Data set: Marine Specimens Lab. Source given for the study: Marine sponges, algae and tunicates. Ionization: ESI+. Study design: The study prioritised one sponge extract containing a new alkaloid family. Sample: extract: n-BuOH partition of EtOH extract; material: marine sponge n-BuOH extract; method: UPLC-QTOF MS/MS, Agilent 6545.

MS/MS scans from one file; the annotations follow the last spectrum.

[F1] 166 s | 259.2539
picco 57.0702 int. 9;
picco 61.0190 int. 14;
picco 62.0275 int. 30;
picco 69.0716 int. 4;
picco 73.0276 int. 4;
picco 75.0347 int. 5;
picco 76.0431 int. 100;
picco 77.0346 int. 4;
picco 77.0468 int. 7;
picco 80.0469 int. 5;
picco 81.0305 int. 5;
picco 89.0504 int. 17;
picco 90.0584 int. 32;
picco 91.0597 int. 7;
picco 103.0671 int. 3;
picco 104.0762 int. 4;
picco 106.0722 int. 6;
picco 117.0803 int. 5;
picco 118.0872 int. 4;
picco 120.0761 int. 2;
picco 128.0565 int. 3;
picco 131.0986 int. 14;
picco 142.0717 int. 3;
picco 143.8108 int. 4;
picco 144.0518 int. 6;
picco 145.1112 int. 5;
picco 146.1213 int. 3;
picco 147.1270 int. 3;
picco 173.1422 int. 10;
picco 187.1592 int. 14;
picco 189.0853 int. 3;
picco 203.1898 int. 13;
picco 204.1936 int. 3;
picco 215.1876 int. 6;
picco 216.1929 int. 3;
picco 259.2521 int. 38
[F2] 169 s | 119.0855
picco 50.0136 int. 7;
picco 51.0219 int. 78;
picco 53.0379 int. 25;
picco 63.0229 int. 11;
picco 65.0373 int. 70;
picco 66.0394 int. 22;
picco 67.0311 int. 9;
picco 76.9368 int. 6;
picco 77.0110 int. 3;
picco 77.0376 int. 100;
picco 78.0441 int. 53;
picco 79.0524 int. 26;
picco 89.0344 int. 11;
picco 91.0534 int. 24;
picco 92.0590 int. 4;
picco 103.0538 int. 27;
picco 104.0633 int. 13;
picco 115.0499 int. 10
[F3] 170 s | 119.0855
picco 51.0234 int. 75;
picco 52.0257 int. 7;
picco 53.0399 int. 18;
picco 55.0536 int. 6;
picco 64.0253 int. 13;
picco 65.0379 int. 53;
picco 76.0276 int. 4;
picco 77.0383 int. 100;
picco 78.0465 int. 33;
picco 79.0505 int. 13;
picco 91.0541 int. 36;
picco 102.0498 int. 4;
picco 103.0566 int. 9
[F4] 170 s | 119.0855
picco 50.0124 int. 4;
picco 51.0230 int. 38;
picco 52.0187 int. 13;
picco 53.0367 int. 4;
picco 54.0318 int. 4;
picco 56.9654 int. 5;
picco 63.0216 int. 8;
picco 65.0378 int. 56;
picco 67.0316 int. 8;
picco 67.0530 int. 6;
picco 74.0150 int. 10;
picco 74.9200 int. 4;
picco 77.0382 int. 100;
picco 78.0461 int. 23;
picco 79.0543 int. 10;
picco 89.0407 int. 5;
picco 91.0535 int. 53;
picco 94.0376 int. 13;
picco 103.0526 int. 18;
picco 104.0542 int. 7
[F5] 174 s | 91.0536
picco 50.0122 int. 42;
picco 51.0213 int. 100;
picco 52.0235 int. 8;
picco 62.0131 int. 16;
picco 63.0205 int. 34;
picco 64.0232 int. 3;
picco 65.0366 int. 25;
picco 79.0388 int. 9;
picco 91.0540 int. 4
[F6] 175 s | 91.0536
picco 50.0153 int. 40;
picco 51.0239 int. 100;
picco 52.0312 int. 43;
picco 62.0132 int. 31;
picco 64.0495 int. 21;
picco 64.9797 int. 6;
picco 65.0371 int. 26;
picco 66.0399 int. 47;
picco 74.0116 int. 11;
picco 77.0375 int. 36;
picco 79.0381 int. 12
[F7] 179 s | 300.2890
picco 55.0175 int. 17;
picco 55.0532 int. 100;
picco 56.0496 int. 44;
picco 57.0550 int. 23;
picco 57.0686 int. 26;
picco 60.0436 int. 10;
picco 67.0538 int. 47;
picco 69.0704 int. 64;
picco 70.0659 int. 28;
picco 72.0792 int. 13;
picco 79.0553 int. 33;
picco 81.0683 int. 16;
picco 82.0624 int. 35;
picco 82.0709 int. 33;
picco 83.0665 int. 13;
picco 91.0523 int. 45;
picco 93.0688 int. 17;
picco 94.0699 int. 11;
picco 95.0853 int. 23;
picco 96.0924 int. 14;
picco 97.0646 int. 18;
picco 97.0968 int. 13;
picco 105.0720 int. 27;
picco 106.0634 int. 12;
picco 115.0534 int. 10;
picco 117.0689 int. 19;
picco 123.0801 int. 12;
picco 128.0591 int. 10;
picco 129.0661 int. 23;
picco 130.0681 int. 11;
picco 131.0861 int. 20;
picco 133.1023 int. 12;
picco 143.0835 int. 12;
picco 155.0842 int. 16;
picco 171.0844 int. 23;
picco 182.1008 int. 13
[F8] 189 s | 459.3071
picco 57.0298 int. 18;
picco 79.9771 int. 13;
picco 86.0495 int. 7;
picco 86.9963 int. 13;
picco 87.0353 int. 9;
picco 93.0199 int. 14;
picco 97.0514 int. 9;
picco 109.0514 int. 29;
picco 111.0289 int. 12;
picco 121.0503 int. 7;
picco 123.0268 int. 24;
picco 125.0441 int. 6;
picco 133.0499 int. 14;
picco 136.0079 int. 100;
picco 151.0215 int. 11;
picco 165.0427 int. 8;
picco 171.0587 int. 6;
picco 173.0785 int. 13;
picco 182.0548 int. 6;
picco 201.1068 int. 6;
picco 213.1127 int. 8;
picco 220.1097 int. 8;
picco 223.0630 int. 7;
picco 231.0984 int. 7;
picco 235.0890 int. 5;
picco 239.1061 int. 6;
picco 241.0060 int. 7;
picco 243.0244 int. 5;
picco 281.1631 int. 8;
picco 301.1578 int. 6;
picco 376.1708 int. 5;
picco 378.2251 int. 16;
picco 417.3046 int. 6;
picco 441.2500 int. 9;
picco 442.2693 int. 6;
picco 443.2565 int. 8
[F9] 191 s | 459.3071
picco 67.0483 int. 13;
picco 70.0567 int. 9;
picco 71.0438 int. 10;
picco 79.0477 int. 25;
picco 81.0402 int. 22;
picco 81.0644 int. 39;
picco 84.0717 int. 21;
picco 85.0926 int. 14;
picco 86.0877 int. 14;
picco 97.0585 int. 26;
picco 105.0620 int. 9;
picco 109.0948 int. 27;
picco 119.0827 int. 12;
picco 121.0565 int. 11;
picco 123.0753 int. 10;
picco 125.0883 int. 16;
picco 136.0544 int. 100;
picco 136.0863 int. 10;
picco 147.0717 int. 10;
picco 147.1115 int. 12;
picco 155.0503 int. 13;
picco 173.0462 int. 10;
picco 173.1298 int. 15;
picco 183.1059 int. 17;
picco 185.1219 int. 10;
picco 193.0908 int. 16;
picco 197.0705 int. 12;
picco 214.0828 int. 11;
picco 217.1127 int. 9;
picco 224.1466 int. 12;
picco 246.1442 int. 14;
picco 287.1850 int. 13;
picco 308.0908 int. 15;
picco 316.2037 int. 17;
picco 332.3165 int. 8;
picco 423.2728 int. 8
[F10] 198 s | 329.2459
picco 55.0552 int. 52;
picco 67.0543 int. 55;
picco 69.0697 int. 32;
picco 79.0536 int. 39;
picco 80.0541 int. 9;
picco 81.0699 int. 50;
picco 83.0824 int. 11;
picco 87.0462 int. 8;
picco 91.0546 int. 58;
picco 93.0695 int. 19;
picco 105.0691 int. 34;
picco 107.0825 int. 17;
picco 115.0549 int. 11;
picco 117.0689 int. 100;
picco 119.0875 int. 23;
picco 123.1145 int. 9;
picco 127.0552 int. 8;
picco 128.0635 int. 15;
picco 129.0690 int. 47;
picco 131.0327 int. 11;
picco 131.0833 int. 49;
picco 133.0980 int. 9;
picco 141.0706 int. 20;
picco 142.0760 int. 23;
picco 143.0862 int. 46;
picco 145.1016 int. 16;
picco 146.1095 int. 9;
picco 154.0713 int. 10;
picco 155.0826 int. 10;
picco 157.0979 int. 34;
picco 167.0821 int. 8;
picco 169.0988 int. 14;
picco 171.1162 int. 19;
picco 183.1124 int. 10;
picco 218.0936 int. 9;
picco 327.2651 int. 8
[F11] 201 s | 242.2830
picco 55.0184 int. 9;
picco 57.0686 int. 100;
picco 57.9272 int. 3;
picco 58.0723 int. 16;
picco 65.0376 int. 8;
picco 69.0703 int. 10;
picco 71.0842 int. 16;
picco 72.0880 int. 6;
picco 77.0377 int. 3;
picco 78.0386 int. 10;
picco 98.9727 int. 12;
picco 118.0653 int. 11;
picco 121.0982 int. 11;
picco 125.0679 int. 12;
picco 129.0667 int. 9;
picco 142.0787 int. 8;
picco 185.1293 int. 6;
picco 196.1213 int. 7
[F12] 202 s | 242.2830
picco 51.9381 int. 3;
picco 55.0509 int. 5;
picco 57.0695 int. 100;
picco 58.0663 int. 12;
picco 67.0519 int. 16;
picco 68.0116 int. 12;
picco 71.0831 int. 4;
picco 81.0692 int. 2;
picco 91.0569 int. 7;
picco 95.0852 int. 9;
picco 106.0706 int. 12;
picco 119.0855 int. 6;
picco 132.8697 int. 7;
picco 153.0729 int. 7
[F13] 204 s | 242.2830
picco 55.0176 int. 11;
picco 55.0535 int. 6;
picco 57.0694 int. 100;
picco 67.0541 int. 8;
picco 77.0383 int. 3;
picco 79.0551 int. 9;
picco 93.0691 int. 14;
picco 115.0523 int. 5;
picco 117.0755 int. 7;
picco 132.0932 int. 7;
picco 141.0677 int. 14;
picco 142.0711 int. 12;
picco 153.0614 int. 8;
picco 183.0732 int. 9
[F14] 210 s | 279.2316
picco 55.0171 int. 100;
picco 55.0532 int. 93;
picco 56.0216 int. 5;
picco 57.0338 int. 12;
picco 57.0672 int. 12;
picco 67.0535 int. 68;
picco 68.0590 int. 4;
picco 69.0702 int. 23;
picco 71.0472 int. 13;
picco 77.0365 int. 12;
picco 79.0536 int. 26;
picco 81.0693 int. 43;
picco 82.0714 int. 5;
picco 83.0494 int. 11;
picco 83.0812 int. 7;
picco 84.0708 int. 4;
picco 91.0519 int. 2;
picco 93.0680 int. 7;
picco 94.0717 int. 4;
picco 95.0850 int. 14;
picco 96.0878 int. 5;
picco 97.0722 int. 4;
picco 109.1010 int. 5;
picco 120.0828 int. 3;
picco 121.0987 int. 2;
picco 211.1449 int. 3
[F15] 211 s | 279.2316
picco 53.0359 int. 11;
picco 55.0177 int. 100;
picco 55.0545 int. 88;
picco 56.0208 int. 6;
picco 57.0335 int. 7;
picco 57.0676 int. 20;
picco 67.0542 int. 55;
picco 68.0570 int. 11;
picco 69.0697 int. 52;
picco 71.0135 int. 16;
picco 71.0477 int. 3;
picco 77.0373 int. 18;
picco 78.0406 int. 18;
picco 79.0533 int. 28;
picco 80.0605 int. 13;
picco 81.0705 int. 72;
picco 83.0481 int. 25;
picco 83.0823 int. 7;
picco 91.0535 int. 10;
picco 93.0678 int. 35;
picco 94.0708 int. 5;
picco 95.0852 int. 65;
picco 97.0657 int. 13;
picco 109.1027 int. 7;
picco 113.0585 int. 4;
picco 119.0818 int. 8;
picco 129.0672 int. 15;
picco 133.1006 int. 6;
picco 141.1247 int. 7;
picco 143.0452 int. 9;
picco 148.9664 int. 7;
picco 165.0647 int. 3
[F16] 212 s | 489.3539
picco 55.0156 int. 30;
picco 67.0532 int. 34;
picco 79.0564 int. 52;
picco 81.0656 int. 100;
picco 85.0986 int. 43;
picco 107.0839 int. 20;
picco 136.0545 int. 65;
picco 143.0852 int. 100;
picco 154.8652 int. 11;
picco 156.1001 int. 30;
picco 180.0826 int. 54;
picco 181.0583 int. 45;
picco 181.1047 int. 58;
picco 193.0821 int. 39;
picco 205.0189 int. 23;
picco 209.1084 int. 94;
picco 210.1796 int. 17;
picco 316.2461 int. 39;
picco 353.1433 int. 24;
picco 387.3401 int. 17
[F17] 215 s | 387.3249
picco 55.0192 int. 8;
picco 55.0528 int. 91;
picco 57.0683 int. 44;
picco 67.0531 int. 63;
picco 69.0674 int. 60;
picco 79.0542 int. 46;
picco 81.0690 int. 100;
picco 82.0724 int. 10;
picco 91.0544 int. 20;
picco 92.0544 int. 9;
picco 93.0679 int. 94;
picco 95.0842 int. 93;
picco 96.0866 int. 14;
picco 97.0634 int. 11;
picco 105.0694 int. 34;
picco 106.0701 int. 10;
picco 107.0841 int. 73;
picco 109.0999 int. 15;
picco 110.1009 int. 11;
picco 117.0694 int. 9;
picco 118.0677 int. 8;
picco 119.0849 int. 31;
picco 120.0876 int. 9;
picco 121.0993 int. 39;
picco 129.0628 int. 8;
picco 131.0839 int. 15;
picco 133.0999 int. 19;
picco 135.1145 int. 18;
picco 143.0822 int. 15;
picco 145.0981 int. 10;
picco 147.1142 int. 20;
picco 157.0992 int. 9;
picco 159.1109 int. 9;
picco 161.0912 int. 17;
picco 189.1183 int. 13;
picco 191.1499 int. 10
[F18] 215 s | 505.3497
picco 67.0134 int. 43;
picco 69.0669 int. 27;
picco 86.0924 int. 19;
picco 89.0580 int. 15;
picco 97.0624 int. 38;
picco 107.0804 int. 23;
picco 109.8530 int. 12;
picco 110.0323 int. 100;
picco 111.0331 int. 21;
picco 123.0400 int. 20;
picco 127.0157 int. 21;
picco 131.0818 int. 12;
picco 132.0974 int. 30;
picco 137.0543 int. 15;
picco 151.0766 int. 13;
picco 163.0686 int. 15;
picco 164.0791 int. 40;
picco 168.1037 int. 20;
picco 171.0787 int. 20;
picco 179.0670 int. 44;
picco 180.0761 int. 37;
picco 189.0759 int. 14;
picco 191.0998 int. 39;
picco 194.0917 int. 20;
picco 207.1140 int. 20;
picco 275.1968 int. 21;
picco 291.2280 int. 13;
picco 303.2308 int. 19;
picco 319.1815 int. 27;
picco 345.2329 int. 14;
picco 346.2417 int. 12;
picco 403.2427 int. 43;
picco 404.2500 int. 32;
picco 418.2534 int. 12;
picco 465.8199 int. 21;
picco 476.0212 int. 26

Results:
F1 (259.2539): The ion is C16H36P+. Confidence 0.97.
Peak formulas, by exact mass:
61.0190 = C2H6P+
75.0347 = C3H8P+
89.0504 = C4H10P+
131.0986 = C7H16P+
187.1592 = C11H24P+ (loss of C5H12)
259.2521 = precursor
F2 (119.0855): The ion is C9H11+.
Peak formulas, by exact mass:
51.0219 = C4H3+ (loss of C5H8)
53.0379 = C4H5+ (loss of C5H6)
63.0229 = C5H3+ (loss of C4H8)
65.0373 = C5H5+ (loss of C4H6)
77.0376 = C6H5+ (loss of C3H6)
91.0534 = C7H7+ (loss of C2H4)
103.0538 = C8H7+ (loss of CH4)
F3 (119.0855): The ion is C9H11+. Confidence 0.99.
Peak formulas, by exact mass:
51.0234 = C4H3+ (loss of C5H8)
53.0399 = C4H5+ (loss of C5H6)
55.0536 = C4H7+ (loss of C5H4)
65.0379 = C5H5+ (loss of C4H6)
77.0383 = C6H5+ (loss of C3H6)
91.0541 = C7H7+ (loss of C2H4)
F4 (119.0855): The ion is C9H11+.
Peak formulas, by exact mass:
51.0230 = C4H3+ (loss of C5H8)
63.0216 = C5H3+ (loss of C4H8)
65.0378 = C5H5+ (loss of C4H6)
67.0530 = C5H7+ (loss of C4H4)
77.0382 = C6H5+ (loss of C3H6)
79.0543 = C6H7+ (loss of C3H4)
91.0535 = C7H7+ (loss of C2H4)
F5 (91.0536): Not annotated.
F6 (91.0536): The ion is C7H7+.
Peak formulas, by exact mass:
51.0239 = C4H3+ (loss of C3H4)
65.0371 = C5H5+ (loss of C2H2)
77.0375 = C6H5+ (loss of CH2)
F7 (300.2890): The ion is C18H38NO2+. Confidence 0.99.
Peak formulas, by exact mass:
55.0175 = C3H3O+
55.0532 = C4H7+
56.0496 = C3H6N+
57.0686 = C4H9+
60.0436 = C2H6NO+
67.0538 = C5H7+
69.0704 = C5H9+
70.0659 = C4H8N+
72.0792 = C4H10N+
79.0553 = C6H7+
81.0683 = C6H9+
93.0688 = C7H9+
95.0853 = C7H11+
97.0646 = C6H9O+
123.0801 = C8H11O+
133.1023 = C10H13+
F8 (459.3071): Unassigned.
F9 (459.3071): Unassigned.
F10 (329.2459): The ion is C22H33O2+. Confidence 1.00.
Peak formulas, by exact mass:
55.0552 = C4H7+
67.0543 = C5H7+
69.0697 = C5H9+
79.0536 = C6H7+
81.0699 = C6H9+
91.0546 = C7H7+
93.0695 = C7H9+
105.0691 = C8H9+
115.0549 = C9H7+
117.0689 = C9H9+
127.0552 = C10H7+
129.0690 = C10H9+
141.0706 = C11H9+
143.0862 = C11H11+
145.1016 = C11H13+
171.1162 = C13H15+
F11 (242.2830): The ion is C16H36N+. Likely class: Organonitrogen compounds. Confidence 1.00.
Peak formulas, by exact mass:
57.0686 = C4H9+
69.0703 = C5H9+
71.0842 = C5H11+
F12 (242.2830): The ion is C16H36N+. Likely class: Organonitrogen compounds.
Peak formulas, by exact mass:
57.0695 = C4H9+
58.0663 = C3H8N+
F13 (242.2830): The ion is C16H36N+. Likely class: Organonitrogen compounds. Confidence 0.96.
Peak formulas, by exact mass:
55.0535 = C4H7+
57.0694 = C4H9+
F14 (279.2316): The ion is C18H31O2+.
Peak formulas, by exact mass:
55.0171 = C3H3O+
55.0532 = C4H7+
57.0338 = C3H5O+
67.0535 = C5H7+
69.0702 = C5H9+
79.0536 = C6H7+
81.0693 = C6H9+
83.0494 = C5H7O+
95.0850 = C7H11+
109.1010 = C8H13+
F15 (279.2316): The ion is C18H31O2+. Confidence 1.00.
Peak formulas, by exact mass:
55.0177 = C3H3O+
55.0545 = C4H7+
57.0335 = C3H5O+
67.0542 = C5H7+
69.0697 = C5H9+
71.0135 = C3H3O2+
77.0373 = C6H5+
79.0533 = C6H7+
81.0705 = C6H9+
83.0481 = C5H7O+
91.0535 = C7H7+
95.0852 = C7H11+
97.0657 = C6H9O+
113.0585 = C6H9O2+
133.1006 = C10H13+
F16 (489.3539): Not annotated.
F17 (387.3249): The ion is C26H43O2+. Confidence 0.99.
Peak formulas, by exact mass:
55.0192 = C3H3O+
55.0528 = C4H7+
57.0683 = C4H9+
67.0531 = C5H7+
79.0542 = C6H7+
81.0690 = C6H9+
91.0544 = C7H7+
95.0842 = C7H11+
97.0634 = C6H9O+
105.0694 = C8H9+
107.0841 = C8H11+
109.0999 = C8H13+
117.0694 = C9H9+
119.0849 = C9H11+
131.0839 = C10H11+
133.0999 = C10H13+
F18 (505.3497): No annotation.
